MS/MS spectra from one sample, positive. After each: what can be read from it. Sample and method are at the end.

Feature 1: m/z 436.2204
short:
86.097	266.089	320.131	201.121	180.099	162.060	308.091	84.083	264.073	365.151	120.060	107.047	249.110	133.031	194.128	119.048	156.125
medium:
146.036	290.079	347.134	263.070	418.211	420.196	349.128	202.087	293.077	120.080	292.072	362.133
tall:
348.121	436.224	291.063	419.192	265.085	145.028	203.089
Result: Likely formula C25H29N3O4 ([M+H]+, ion C25H30N3O4+). (p = 0.96). RT = 209 s.
Structure candidates for C25H29N3O4 [M+H]+, most likely first: Cadabicine, O=C1C=Cc2ccc(O)c(c2)Oc2ccc(cc2)C=CC(=O)NCCCNCCCCN1: 0.28; O=C1C=Cc2ccc(cc2)Oc2cc(ccc2O)C=CC(=O)NCCCNCCCCN1 (in silico): 0.08; none of these: 0.64
Peak assignments: 86.097 = C5H12N+; 119.048 = C8H7O+; 120.080 = C8H10N+; 145.028 = C9H5O2+; 194.128 = C10H16N3O+; 201.121 = C9H17N2O3+; 202.087 = C12H12NO2+; 249.110 = C14H17O4+; 263.070 = C17H11O3+; 265.085 = C17H13O3+; 290.079 = C18H12NO3+; 291.063 = C18H11O4+; 308.091 = C18H14NO4+; 348.121 = C21H18NO4+; 418.211 = C25H28N3O3+; 419.192 = C25H27N2O4+; 436.224 = C25H30N3O4+ precursor

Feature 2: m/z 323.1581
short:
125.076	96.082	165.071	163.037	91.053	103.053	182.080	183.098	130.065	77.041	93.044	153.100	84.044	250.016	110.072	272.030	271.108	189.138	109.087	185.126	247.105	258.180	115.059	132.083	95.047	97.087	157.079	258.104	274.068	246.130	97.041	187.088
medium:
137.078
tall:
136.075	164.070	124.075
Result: The ion is C16H23N2O5+. Class: Carboxylic acids and derivatives. (p = 0.92). RT = 210 s.
Peak assignments: 91.053 = C7H7+; 103.053 = C8H7+; 124.075 = C7H10NO+; 136.075 = C8H10NO+; 163.037 = C9H7O3+; 164.070 = C9H10NO2+; 182.080 = C9H12NO3+

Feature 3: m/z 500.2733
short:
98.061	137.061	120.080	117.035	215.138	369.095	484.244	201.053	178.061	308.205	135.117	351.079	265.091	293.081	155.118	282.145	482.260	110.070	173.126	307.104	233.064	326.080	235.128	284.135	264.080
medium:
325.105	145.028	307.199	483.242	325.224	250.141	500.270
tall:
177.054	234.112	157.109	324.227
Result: Likely formula C27H37N3O6 ([M+H]+, ion C27H38N3O6+). (p = 0.97). RT = 222 s.
Structure candidates for C27H37N3O6 [M+H]+, most likely first: COc1cc(C=CC(=O)N(CCCN)CCCCNC(=O)CCc2ccc(O)c(OC)c2)ccc1O (in silico): 0.10; COc1cc(C=CC(=O)NCCCNCCCCNC(=O)CCc2ccc(O)c(OC)c2)ccc1O (in silico): 0.05; COc1cc(C=CC(=O)N(CCCCNCCCN)C(=O)CCc2ccc(O)c(OC)c2)ccc1O (in silico): 0.04; none of these: 0.81
Peak assignments: 98.061 = C5H8NO+; 110.070 = C5H8N3+; 120.080 = C8H10N+; 135.117 = C10H15+; 145.028 = C9H5O2+; 155.118 = C8H15N2O+; 173.126 = C8H17N2O2+; 177.054 = C10H9O3+; 201.053 = C12H9O3+; 215.138 = C10H19N2O3+; 234.112 = C13H16NO3+; 250.141 = C14H20NO3+; 307.199 = C17H27N2O3+; 324.227 = C17H30N3O3+; 325.105 = C19H17O5+; 325.224 = C21H29N2O+; 482.260 = C27H36N3O5+; 500.270 = C27H38N3O6+ precursor

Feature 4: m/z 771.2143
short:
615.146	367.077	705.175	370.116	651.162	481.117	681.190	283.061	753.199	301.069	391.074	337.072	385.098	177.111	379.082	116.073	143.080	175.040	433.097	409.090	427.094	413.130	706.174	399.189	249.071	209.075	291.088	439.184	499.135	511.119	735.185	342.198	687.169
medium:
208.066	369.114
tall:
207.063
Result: The ion is C37H39O18+. (p = 1.00). RT = 226 s.
Peak assignments: 207.063 = C11H11O4+; 301.069 = C16H13O6+; 337.072 = C12H17O11+; 367.077 = C20H15O7+; 369.114 = C17H21O9+; 481.117 = C18H25O15+; 651.162 = C33H31O14+; 705.175 = C36H33O15+; 753.199 = C37H37O17+

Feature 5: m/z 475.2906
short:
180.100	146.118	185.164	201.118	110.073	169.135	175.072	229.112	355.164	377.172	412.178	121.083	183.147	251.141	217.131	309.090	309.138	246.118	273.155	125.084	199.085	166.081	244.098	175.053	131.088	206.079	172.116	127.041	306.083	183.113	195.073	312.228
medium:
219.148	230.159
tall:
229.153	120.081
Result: Likely formula C25H38N4O5 ([M+H]+, ion C25H39N4O5+). (p = 0.91). RT = 239 s.
Structure candidates for C25H38N4O5 [M+H]+, most likely first: CCC(C)C(NC(=O)C1CCCN1C(=O)C(Cc1ccccc1)NC(=O)C(N)C(C)C)C(=O)O (in silico): 0.12; CC(C)CC(NC(=O)C1CCCN1C(=O)C(Cc1ccccc1)NC(=O)C(N)C(C)C)C(=O)O (in silico): 0.05; none of these: 0.83
Peak assignments: 120.081 = C8H10N+; 180.100 = C10H14NO2+; 185.164 = C10H21N2O+; 219.148 = C13H19N2O+; 229.153 = C11H21N2O3+

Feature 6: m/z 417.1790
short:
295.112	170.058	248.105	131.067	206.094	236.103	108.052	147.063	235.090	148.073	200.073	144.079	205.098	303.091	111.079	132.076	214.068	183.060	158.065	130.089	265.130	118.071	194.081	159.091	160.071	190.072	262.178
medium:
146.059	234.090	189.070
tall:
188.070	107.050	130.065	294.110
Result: Likely formula C25H24N2O4 ([M+H]+, ion C25H25N2O4+). (p = 0.98). RT = 253 s.
Peak assignments: 107.050 = C7H7O+; 130.065 = C9H8N+; 146.059 = C9H8NO+; 170.058 = C11H8NO+; 188.070 = C11H10NO2+; 206.094 = C15H12N+; 234.090 = C16H12NO+; 248.105 = C17H14NO+; 294.110 = C18H16NO3+

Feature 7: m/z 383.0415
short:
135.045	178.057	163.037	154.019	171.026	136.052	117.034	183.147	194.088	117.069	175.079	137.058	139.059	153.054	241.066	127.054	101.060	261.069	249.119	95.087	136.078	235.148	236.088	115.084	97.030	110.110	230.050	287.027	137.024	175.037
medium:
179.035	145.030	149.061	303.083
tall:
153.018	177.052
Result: Likely formula C16H14O9S ([M+H]+, ion C16H15O9S+). (p = 0.95). RT = 256 s.
Structure candidates for C16H14O9S [M+H]+, most likely first: Hesperetin 7-sulfate, COc1ccc(C2CC(=O)c3c(O)cc(OS(=O)(=O)O)cc3O2)cc1O: 0.09; COc1cc(C2CC(=O)c3c(O)cc(OS(=O)(=O)O)cc3O2)ccc1O: 0.04; none of these: 0.87
Peak assignments: 145.030 = C6H9O2S+; 153.018 = C7H5O4+; 163.037 = C9H7O3+; 171.026 = C11H7S+; 177.052 = C10H9O3+; 303.083 = C16H15O6+

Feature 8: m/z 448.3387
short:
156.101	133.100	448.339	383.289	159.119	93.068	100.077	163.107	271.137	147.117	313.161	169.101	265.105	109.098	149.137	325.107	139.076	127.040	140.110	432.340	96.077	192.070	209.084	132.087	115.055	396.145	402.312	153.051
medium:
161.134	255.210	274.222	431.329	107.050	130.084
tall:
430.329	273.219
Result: The ion is C27H46NO4+. (p = 1.00). RT = 260 s.
Peak assignments: 93.068 = C7H9+; 107.050 = C7H7O+; 115.055 = C9H7+; 133.100 = C10H13+; 139.076 = C8H11O2+; 147.117 = C11H15+; 156.101 = C8H14NO2+; 169.101 = C13H13+; 255.210 = C19H27+; 273.219 = C19H29O+; 383.289 = C26H39O2+; 430.329 = C27H44NO3+; 448.339 = C27H46NO4+ precursor

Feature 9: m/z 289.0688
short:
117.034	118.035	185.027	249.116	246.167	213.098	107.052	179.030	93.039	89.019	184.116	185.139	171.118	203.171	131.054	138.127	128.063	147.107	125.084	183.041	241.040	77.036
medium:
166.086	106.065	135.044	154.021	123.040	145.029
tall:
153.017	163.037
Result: Likely formula C15H12O6 ([M+H]+, ion C15H13O6+). (p = 0.91). RT = 264 s.
Structure candidates for C15H12O6 [M+H]+, most likely first: Eriodictyol, O=C1CC(c2ccc(O)c(O)c2)Oc2cc(O)cc(O)c21: 0.11; Okanin, O=C(C=Cc1ccc(O)c(O)c1)c1ccc(O)c(O)c1O: 0.11; O=C1CC(c2ccc(O)c(O)c2)Oc2ccc(O)c(O)c21: 0.04; steppogenin, O=C1CC(c2ccc(O)cc2O)Oc2cc(O)cc(O)c21: 0.03; none of these: 0.71
Peak assignments: 117.034 = C8H5O+; 135.044 = C8H7O2+; 153.017 = C7H5O4+; 163.037 = C9H7O3+

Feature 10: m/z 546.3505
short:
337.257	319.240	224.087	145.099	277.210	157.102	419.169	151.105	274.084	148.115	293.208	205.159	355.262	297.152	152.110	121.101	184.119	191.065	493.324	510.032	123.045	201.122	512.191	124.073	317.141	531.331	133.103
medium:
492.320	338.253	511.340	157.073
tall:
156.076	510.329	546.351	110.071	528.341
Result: [M+H]+ of C30H47N3O6: His-CA, CC(CCC(=O)NC(Cc1cnc[nH]1)C(=O)O)C1CCC2C3C(O)CC4CC(O)CCC4(C)C3CC(O)C12C, or an isomer much like it. Class: Steroids and steroid derivatives. (p = 0.92). RT = 272 s.
Structure candidates for C30H47N3O6 [M+H]+, most likely first: His-CA, CC(CCC(=O)NC(Cc1cnc[nH]1)C(=O)O)C1CCC2C3C(O)CC4CC(O)CCC4(C)C3CC(O)C12C: 0.49; none of these: 0.51
Peak assignments: 110.071 = C5H8N3+; 121.101 = C9H13+; 145.099 = C11H13+; 156.076 = C6H10N3O2+; 191.065 = C6H11N2O5+; 201.122 = C9H17N2O3+; 205.159 = C14H21O+; 224.087 = C6H14N3O6+; 274.084 = C18H12NO2+; 277.210 = C13H29N2O4+; 319.240 = C24H31+; 337.257 = C17H37O6+; 338.253 = C16H36NO6+; 355.262 = C24H35O2+; 492.320 = C30H42N3O3+; 510.329 = C30H44N3O4+; 528.341 = C30H46N3O5+; 546.351 = C30H48N3O6+ precursor

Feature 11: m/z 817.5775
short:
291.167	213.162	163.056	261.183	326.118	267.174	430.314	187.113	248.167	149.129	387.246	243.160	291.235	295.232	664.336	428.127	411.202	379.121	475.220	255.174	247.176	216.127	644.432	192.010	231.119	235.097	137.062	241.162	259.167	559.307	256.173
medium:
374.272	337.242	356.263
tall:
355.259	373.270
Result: The ion is C48H81O10+. (p = 0.99). RT = 272 s.
Peak assignments: 213.162 = C16H21+; 243.160 = C13H23O4+; 255.174 = C18H23O+; 261.183 = C17H25O2+; 267.174 = C19H23O+; 355.259 = C24H35O2+; 373.270 = C24H37O3+; 411.202 = C21H31O8+

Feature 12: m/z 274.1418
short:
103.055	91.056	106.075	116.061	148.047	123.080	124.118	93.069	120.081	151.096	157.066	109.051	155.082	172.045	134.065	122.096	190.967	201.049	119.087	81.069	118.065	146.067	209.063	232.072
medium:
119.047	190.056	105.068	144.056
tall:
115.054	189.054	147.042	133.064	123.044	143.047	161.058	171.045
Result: The ion is C16H20NO3+. (p = 1.00). RT = 277 s.
Peak assignments: 81.069 = C6H9+; 93.069 = C7H9+; 105.068 = C8H9+; 115.054 = C9H7+; 118.065 = C8H8N+; 120.081 = C8H10N+; 122.096 = C8H12N+; 123.044 = C7H7O2+; 123.080 = C8H11O+; 133.064 = C9H9O+; 143.047 = C10H7O+; 147.042 = C9H7O2+; 161.058 = C10H9O2+; 189.054 = C11H9O3+

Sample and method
Organisms in the study include: Homo sapiens, Bacteria
Acquired on: Orbitrap Fusion
Preparation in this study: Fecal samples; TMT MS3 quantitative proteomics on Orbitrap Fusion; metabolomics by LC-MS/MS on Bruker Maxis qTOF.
Title: UC Severity Multiomics MSV000082094
